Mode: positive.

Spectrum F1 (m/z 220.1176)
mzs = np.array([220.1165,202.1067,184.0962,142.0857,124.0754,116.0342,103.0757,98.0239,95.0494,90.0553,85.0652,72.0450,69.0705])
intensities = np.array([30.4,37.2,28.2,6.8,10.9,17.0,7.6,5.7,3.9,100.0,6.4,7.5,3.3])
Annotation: [M+H]+ of pantothenic acid (C9H17NO5); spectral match. CC(C)(CO)C(O)C(=O)NCCC(=O)O Stereochemistry is not determined. RT = 129 s.
Fragment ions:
m/z 220.1165 C9H18NO5+ (precursor)
m/z 202.1067 C9H16NO4+
m/z 184.0962 C9H14NO3+
m/z 142.0857 C7H12NO2+
m/z 124.0754 C7H10NO+
m/z 116.0342 C4H6NO3+
m/z 103.0757 C5H11O2+
m/z 98.0239 C4H4NO2+
m/z 95.0494 C6H7O+
m/z 90.0553 C3H8NO2+
m/z 85.0652 C5H9O+
m/z 72.0450 C3H6NO+
m/z 69.0705 C5H9+

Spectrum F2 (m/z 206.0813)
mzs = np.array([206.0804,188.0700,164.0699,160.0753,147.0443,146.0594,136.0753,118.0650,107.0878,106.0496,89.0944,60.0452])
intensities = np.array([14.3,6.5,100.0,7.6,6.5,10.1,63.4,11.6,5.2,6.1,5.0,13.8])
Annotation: Composition C11H12NO3+; not identified further. RT = 130 s.
Fragment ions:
m/z 206.0804 C11H12NO3+ (precursor)
m/z 188.0700 C11H10NO2+
m/z 164.0699 C9H10NO2+
m/z 160.0753 C10H10NO+
m/z 147.0443 C9H7O2+
m/z 146.0594 C9H8NO+
m/z 136.0753 C8H10NO+
m/z 118.0650 C8H8N+
m/z 106.0496 C3H8NO3+
m/z 60.0452 C2H6NO+

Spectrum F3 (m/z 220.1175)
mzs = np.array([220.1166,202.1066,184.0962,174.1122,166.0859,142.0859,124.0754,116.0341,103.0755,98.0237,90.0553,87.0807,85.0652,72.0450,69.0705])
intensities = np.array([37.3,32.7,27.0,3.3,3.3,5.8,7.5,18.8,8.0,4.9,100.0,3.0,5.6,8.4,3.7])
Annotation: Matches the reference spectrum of pantothenic acid. Formula C9H17NO5, ion [M+H]+, structure C(O)(C(=O)NCCC(=O)O)C(C)(C)CO. RT = 130 s.
Fragment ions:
m/z 220.1166 C9H18NO5+ (precursor)
m/z 202.1066 C9H16NO4+
m/z 184.0962 C9H14NO3+
m/z 174.1122 C8H16NO3+
m/z 166.0859 C9H12NO2+
m/z 142.0859 C7H12NO2+
m/z 124.0754 C7H10NO+
m/z 116.0341 C4H6NO3+
m/z 103.0755 C5H11O2+
m/z 98.0237 C4H4NO2+
m/z 90.0553 C3H8NO2+
m/z 87.0807 C5H11O+
m/z 85.0652 C5H9O+
m/z 72.0450 C3H6NO+
m/z 69.0705 C5H9+

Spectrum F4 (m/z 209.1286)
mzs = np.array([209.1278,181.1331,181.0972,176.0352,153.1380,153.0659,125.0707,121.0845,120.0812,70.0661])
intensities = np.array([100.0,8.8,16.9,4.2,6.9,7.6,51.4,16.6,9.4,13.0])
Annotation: Composition C11H17N2O2+; not identified further. Likely class: Carboxylic acids and derivatives. RT = 131 s.
Fragment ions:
m/z 209.1278 C11H17N2O2+ (precursor)
m/z 181.1331 C10H17N2O+
m/z 181.0972 C9H13N2O2+
m/z 153.1380 C9H17N2+
m/z 153.0659 C7H9N2O2+
m/z 125.0707 C6H9N2O+
m/z 120.0812 C8H10N+

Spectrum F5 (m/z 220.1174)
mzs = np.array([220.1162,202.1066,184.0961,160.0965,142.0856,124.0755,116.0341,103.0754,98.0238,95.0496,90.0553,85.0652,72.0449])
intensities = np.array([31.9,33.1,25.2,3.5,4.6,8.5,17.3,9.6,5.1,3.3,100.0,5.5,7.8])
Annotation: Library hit: pantothenic acid; C9H17NO5; [M+H]+; CC(C)(CO)C(O)C(=O)NCCC(=O)O. RT = 132 s.
Fragment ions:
m/z 220.1162 C9H18NO5+ (precursor)
m/z 202.1066 C9H16NO4+
m/z 184.0961 C9H14NO3+
m/z 160.0965 C7H14NO3+
m/z 142.0856 C7H12NO2+
m/z 124.0755 C7H10NO+
m/z 116.0341 C4H6NO3+
m/z 103.0754 C5H11O2+
m/z 98.0238 C4H4NO2+
m/z 95.0496 C6H7O+
m/z 90.0553 C3H8NO2+
m/z 85.0652 C5H9O+
m/z 72.0449 C3H6NO+

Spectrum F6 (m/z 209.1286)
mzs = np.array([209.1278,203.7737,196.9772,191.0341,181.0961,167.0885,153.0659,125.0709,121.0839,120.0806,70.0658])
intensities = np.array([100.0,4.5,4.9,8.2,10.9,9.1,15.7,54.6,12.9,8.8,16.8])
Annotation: Composition C11H17N2O2+; not identified further. Likely class: Carboxylic acids and derivatives. RT = 133 s.
Fragment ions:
m/z 209.1278 C11H17N2O2+ (precursor)
m/z 181.0961 C9H13N2O2+
m/z 153.0659 C7H9N2O2+
m/z 125.0709 C6H9N2O+
m/z 120.0806 C8H10N+
m/z 70.0658 C4H8N+

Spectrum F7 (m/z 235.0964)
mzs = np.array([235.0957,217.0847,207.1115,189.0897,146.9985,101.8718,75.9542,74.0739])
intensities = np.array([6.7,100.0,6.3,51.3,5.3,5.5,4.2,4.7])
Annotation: Composition C13H15O4+; not identified further. RT = 134 s.
Structure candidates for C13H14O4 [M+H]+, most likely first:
Clearanol C, C=C1OC(=O)c2c(O)cc(OC)c(C)c2C1C: 0.12
something else: 0.88
Fragment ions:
m/z 235.0957 C13H15O4+ (precursor)
m/z 217.0847 C13H13O3+
m/z 189.0897 C12H13O2+

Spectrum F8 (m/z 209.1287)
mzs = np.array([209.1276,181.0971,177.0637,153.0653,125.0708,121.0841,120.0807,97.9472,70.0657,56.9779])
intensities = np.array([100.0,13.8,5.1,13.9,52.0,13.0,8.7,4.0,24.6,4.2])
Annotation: Composition C11H17N2O2+; not identified further. RT = 134 s.
Fragment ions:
m/z 209.1276 C11H17N2O2+ (precursor)
m/z 181.0971 C9H13N2O2+
m/z 153.0653 C7H9N2O2+
m/z 125.0708 C6H9N2O+
m/z 120.0807 C8H10N+
m/z 70.0657 C4H8N+

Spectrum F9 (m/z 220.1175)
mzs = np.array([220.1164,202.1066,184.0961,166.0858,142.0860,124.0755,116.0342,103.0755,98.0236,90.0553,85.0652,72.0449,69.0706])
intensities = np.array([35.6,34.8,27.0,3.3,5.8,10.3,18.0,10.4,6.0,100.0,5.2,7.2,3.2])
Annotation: C9H17NO5, seen as [M+H]+. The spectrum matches pantothenic acid, CC(C)(CO)C(O)C(=O)NCCC(=O)O (MSI level 2). RT = 135 s.
Fragment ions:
m/z 220.1164 C9H18NO5+ (precursor)
m/z 202.1066 C9H16NO4+
m/z 184.0961 C9H14NO3+
m/z 166.0858 C9H12NO2+
m/z 142.0860 C7H12NO2+
m/z 124.0755 C7H10NO+
m/z 116.0342 C4H6NO3+
m/z 103.0755 C5H11O2+
m/z 98.0236 C4H4NO2+
m/z 90.0553 C3H8NO2+
m/z 85.0652 C5H9O+
m/z 72.0449 C3H6NO+
m/z 69.0706 C5H9+

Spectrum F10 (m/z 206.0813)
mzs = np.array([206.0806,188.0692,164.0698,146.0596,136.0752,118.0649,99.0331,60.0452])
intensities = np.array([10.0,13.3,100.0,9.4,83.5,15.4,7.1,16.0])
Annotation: Composition C11H12NO3+; not identified further. RT = 136 s.
Fragment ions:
m/z 206.0806 C11H12NO3+ (precursor)
m/z 188.0692 C11H10NO2+
m/z 164.0698 C9H10NO2+
m/z 146.0596 C9H8NO+
m/z 136.0752 C8H10NO+
m/z 118.0649 C8H8N+
m/z 60.0452 C2H6NO+

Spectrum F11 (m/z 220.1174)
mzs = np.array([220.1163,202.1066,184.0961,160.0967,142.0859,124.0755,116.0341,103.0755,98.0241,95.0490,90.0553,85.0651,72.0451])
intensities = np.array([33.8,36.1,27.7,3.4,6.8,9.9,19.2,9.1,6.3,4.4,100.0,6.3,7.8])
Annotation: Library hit: pantothenic acid; C9H17NO5; [M+H]+; CC(C)(CO)C(O)C(=O)NCCC(=O)O. RT = 136 s.
Fragment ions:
m/z 220.1163 C9H18NO5+ (precursor)
m/z 202.1066 C9H16NO4+
m/z 184.0961 C9H14NO3+
m/z 160.0967 C7H14NO3+
m/z 142.0859 C7H12NO2+
m/z 124.0755 C7H10NO+
m/z 116.0341 C4H6NO3+
m/z 103.0755 C5H11O2+
m/z 98.0241 C4H4NO2+
m/z 95.0490 C6H7O+
m/z 90.0553 C3H8NO2+
m/z 85.0651 C5H9O+
m/z 72.0451 C3H6NO+

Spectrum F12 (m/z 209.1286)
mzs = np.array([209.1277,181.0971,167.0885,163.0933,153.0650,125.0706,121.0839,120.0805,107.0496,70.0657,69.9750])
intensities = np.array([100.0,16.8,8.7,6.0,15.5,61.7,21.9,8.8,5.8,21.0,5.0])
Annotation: Composition C11H17N2O2+; not identified further. RT = 137 s.
Fragment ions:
m/z 209.1277 C11H17N2O2+ (precursor)
m/z 181.0971 C9H13N2O2+
m/z 153.0650 C7H9N2O2+
m/z 125.0706 C6H9N2O+
m/z 120.0805 C8H10N+
m/z 107.0496 C7H7O+
m/z 70.0657 C4H8N+

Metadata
Source: Streptomyces coelicolor
Mass spectrometer: Diones UltiMate 3000
Preparation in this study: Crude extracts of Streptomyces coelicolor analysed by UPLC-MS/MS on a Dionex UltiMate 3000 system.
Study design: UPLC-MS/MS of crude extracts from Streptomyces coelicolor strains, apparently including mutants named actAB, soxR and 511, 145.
Study: Streptomyces data August 2019
Tags: Streptomyces
Repository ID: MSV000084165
